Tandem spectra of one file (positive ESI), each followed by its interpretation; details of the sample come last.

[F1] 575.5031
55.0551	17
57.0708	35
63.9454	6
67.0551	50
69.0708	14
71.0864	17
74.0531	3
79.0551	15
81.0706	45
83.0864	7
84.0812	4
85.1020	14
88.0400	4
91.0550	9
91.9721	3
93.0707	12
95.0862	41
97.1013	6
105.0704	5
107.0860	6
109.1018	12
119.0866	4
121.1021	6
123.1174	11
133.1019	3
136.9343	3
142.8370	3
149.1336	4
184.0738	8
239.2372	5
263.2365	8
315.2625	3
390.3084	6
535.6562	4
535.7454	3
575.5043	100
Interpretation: C37H67O4+; most likely C37H68O5 as [M+H-H2O]+. No structure assigned. Likely class: Glycerolipids. It comes off at 5.8 min.

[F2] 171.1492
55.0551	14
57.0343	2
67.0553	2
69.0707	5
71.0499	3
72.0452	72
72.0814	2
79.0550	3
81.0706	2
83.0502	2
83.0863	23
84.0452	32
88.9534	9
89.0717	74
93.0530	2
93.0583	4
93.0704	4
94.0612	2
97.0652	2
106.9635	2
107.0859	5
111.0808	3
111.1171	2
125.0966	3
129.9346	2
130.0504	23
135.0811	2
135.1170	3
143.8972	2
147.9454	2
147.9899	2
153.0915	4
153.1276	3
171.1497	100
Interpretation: Assigned ions: 89.0717 C3H9N2O+, 84.0452 C4H6NO+, 72.0452 C3H6NO+. C9H19N2O+; most likely C9H18N2O as [M+H]+. No structure assigned. It comes off at 5.8 min.
Structure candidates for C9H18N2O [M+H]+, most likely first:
3-Cyclohexyl-1,1-dimethylurea, CN(C)C(=O)NC1CCCCC1 0.10
none of these 0.90

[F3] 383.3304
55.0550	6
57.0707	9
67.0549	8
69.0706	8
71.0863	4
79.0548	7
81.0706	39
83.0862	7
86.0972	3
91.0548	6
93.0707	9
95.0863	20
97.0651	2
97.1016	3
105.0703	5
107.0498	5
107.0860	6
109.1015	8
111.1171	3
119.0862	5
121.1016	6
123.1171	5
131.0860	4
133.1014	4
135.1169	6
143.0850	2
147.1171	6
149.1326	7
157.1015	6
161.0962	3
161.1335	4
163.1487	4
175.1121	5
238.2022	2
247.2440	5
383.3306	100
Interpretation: Main product ions: 95.0863 C7H11+, 93.0707 C7H9+, 81.0706 C6H9+. C27H42O, [M+H]+: CC(C)CCCC(C)C1CCC2C3=CC=C4CC(=O)CCC4(C)C3CCC21C or an isomer (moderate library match). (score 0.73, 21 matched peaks). It comes off at 5.8 min.

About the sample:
Sample origin: Mus musculus
Acquired on: Q Exactive Plus
Study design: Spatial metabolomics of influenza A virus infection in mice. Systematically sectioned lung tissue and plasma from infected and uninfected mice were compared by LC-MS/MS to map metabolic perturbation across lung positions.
Sample: material: lung tissue; health: influenza; extract: methanol-water then dichloromethane-methanol; treatment: influenza A virus infection; latitude and longitude as deposited: 35.19 N, 97.44 W; method: C8 reverse phase, positive polarity, ddMS2, Q Exactive Plus
Project: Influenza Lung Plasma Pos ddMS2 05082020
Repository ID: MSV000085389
